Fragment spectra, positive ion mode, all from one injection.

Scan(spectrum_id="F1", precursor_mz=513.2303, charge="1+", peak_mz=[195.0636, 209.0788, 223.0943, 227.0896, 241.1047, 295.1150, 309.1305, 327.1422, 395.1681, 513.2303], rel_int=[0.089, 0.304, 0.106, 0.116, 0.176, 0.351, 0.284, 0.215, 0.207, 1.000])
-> Likely formula C23H38O11 ([M+Na]+, ion C23H38NaO11+). RT = 3.6 min

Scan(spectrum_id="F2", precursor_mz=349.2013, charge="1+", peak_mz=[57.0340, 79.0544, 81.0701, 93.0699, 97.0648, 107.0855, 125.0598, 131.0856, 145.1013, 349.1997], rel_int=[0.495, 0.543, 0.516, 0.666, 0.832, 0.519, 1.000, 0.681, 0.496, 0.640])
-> The ion is C20H29O5+. RT = 3.6 min

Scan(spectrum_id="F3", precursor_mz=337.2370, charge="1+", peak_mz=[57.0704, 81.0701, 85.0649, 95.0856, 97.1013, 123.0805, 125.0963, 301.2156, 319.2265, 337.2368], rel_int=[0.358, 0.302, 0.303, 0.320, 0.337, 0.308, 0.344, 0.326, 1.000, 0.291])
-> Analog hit: FA 18:2;O3 | [M+H-2H2O]+ | delta +44.0262 | +C2H4O. That gives C20H33O4+. The link is tentative. RT = 3.6 min

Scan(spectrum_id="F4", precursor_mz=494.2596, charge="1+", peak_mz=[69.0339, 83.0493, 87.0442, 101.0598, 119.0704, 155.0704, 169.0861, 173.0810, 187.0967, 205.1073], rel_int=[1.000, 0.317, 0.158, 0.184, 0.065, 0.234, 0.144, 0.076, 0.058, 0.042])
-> Likely formula C22H36O11 ([M+NH4]+, ion C22H40NO11+). Class: Carboxylic acids and derivatives. RT = 3.6 min

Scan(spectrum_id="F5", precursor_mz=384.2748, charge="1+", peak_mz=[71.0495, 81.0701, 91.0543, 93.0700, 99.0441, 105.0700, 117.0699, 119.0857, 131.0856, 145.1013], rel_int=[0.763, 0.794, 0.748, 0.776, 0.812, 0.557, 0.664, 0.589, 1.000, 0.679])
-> Likely formula C21H34O5 ([M+NH4]+, ion C21H38NO5+). RT = 3.6 min

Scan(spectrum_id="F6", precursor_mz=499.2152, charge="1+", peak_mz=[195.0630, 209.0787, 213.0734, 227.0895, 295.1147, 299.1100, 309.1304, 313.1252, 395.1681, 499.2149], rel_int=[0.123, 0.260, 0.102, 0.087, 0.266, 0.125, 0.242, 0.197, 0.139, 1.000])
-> Likely formula C22H36O11 ([M+Na]+, ion C22H36NaO11+). RT = 3.6 min

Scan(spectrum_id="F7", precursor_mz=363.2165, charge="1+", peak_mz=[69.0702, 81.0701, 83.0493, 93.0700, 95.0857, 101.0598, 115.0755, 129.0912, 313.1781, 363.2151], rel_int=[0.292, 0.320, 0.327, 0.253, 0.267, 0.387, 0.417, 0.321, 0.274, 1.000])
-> The ion is C21H31O5+. RT = 3.6 min.
Chance of each structure for C21H30O5 [M+H]+: Hydrocortisone, CC12CCC(=O)C=C1CCC1C2C(O)CC2(C)C1CCC2(O)C(=O)CO, p=11% | none of these, p=89%

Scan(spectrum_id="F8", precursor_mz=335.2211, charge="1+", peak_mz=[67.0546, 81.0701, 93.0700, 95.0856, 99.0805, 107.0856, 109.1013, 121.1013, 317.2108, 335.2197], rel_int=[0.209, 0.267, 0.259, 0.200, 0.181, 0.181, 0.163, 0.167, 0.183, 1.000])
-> Likely formula C20H30O4 ([M+H]+, ion C20H31O4+). RT = 3.7 min

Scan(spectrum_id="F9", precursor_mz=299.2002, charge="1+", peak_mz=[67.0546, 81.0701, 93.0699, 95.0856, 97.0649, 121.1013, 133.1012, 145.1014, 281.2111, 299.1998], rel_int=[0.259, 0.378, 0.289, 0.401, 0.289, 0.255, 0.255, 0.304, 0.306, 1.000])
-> The ion is C20H27O2+. RT = 3.7 min

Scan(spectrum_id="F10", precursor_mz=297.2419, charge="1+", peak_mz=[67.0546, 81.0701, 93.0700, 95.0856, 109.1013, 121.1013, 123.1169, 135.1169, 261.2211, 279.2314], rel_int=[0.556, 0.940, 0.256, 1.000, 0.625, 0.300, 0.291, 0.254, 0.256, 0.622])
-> The ion is C18H33O3+. RT = 3.7 min

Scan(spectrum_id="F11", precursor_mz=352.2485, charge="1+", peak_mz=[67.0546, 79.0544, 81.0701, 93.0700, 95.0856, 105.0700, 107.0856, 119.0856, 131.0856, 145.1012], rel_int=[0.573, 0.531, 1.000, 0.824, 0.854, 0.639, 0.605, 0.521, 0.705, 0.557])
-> Likely formula C20H30O4 ([M+NH4]+, ion C20H34NO4+). RT = 3.7 min

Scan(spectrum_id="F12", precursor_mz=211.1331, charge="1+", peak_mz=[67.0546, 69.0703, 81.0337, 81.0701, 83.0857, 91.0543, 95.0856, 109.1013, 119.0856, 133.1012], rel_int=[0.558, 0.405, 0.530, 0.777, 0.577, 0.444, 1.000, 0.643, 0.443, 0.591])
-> The ion is C12H19O3+. RT = 3.7 min

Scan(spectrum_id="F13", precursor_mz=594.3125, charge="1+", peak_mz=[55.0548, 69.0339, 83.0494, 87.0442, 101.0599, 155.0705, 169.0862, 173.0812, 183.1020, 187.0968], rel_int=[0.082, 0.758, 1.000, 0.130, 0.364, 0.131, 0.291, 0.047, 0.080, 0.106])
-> Likely formula C27H44O13 ([M+NH4]+, ion C27H48NO13+). Class: Carboxylic acids and derivatives. RT = 3.8 min

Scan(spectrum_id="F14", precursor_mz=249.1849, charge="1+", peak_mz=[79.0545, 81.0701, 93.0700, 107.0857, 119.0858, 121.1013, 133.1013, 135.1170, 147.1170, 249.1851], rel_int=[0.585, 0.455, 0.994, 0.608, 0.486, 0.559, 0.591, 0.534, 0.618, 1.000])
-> The ion is C16H25O2+. RT = 3.8 min

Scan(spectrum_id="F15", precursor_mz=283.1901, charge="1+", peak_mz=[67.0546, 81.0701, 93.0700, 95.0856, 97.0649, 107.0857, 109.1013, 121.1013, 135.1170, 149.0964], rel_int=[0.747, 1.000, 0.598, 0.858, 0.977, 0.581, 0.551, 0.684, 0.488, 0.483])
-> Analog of 1-methyl-4-(6-methylhept-5-en-2-yl)-2,3-dioxabicyclo[2.2.2]oct-5-ene (CC(C)=CCCC(C)C12C=CC(C)(CC1)OO2); mass difference +46.0055, +CH2O2. That gives C16H26O4 ([M+H]+). The formula is firmer than the structure. RT = 3.8 min

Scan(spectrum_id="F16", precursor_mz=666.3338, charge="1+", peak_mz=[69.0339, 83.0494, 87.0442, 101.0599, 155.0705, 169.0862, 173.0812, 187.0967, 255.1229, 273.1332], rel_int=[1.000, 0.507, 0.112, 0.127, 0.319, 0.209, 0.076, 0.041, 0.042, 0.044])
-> Likely formula C30H48O15 ([M+NH4]+, ion C30H52NO15+). Class: Carboxylic acids and derivatives. RT = 3.8 min

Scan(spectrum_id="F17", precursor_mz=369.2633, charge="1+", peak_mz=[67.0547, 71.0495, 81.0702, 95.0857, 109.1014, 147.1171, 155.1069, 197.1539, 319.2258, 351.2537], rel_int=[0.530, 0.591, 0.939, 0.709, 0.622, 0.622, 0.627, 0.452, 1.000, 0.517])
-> The ion is C21H37O5+. RT = 3.8 min

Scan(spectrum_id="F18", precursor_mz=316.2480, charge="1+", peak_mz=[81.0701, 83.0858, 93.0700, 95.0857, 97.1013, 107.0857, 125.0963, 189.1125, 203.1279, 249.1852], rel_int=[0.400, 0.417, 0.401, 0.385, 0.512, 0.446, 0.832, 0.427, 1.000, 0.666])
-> Likely formula C17H30O4 ([M+NH4]+, ion C17H34NO4+). RT = 3.8 min

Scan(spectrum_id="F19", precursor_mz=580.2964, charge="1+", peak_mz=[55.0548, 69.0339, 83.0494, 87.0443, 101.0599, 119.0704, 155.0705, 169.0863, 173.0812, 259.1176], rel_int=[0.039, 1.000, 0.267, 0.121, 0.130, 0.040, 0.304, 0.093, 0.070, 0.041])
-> Likely formula C26H42O13 ([M+NH4]+, ion C26H46NO13+). RT = 3.9 min

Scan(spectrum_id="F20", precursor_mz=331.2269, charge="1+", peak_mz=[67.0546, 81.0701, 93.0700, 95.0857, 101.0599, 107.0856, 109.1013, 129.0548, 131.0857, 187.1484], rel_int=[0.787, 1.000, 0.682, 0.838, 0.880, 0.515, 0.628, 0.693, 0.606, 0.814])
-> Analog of 2-Androstenone (CC12CCC3C(CCC4CC=CCC43C)C1CCC2=O); mass difference +58.0055, +C2H2O2. That gives C21H30O3 ([M+H]+). The scaffold is a hypothesis. RT = 3.9 min

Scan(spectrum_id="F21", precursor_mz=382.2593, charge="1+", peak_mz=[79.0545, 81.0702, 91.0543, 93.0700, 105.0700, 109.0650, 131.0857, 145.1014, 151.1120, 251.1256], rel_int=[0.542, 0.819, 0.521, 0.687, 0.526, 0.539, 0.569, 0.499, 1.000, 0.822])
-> Likely formula C21H32O5 ([M+NH4]+, ion C21H36NO5+). RT = 3.9 min

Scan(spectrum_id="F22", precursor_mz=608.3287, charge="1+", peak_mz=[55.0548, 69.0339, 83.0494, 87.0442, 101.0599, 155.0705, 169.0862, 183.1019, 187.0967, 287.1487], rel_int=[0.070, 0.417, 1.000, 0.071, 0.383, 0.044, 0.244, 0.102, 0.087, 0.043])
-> Likely formula C28H46O13 ([M+NH4]+, ion C28H50NO13+). Class: Carboxylic acids and derivatives. RT = 3.9 min

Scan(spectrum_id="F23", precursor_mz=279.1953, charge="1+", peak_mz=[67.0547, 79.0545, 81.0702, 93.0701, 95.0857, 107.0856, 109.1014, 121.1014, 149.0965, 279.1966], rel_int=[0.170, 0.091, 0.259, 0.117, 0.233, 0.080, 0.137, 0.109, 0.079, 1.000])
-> The ion is C17H27O3+. RT = 3.9 min

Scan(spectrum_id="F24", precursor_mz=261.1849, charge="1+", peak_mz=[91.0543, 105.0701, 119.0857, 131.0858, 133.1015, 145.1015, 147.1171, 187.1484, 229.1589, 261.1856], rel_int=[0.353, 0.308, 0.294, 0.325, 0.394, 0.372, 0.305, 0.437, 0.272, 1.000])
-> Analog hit: Androsterone | CC12CCC3C(CCC4CC(O)CCC43C)C1CCC2=O | [M+H]+ | delta -30.0470 | -C2H6. Formula C17H24O2, [M+H]+. The link is tentative. RT = 4.0 min

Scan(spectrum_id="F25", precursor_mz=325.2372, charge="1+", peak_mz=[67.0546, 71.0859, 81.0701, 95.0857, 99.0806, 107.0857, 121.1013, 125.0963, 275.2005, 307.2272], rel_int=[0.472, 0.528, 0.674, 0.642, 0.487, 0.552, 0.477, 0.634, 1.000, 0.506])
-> The ion is C19H33O4+. RT = 4.0 min

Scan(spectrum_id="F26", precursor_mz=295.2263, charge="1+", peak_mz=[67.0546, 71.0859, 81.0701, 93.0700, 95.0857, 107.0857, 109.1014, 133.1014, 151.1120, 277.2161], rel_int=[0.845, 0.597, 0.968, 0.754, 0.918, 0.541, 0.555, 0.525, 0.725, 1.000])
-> The ion is C18H31O3+. RT = 4.0 min

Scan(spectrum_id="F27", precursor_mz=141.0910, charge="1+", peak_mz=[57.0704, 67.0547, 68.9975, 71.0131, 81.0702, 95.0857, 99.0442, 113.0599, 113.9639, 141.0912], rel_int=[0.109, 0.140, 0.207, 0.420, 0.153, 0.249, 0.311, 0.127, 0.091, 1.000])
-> Likely formula C8H12O2 ([M+H]+, ion C8H13O2+). RT = 4.0 min.
Chance of each structure for C8H12O2 [M+H]+: 2,2-diethylcyclobutane-1,3-dione, CCC1(CC)C(=O)CC1=O, p=9% | oct-1-ene-1,3-dione, CCCCCC(=O)C=C=O, p=3% | none of these, p=88%

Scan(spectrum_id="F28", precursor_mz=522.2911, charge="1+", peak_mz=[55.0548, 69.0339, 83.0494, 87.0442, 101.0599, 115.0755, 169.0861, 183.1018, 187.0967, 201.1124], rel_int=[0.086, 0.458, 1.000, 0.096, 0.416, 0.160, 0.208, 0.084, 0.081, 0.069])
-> Likely formula C24H40O11 ([M+NH4]+, ion C24H44NO11+). Class: Carboxylic acids and derivatives. RT = 4.0 min

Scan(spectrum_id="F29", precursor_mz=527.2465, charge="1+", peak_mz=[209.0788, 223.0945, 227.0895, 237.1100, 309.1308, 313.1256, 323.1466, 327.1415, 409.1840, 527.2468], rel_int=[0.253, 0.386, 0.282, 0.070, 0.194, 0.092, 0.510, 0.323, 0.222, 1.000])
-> Likely formula C24H40O11 ([M+Na]+, ion C24H40NaO11+). RT = 4.0 min

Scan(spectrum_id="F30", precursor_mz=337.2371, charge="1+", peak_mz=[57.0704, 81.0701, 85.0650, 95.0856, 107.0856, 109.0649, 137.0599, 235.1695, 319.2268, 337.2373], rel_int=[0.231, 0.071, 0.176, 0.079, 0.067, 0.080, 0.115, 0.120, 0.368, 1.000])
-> Likely formula C20H32O4 ([M+H]+, ion C20H33O4+). RT = 4.0 min

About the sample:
Source given for the study: environmental samples
Acquired on: Q Exactive
Preparation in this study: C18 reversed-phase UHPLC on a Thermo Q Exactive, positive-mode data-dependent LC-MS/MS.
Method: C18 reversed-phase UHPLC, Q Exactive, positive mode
Study: EMP 500 Metabolomics
Keywords: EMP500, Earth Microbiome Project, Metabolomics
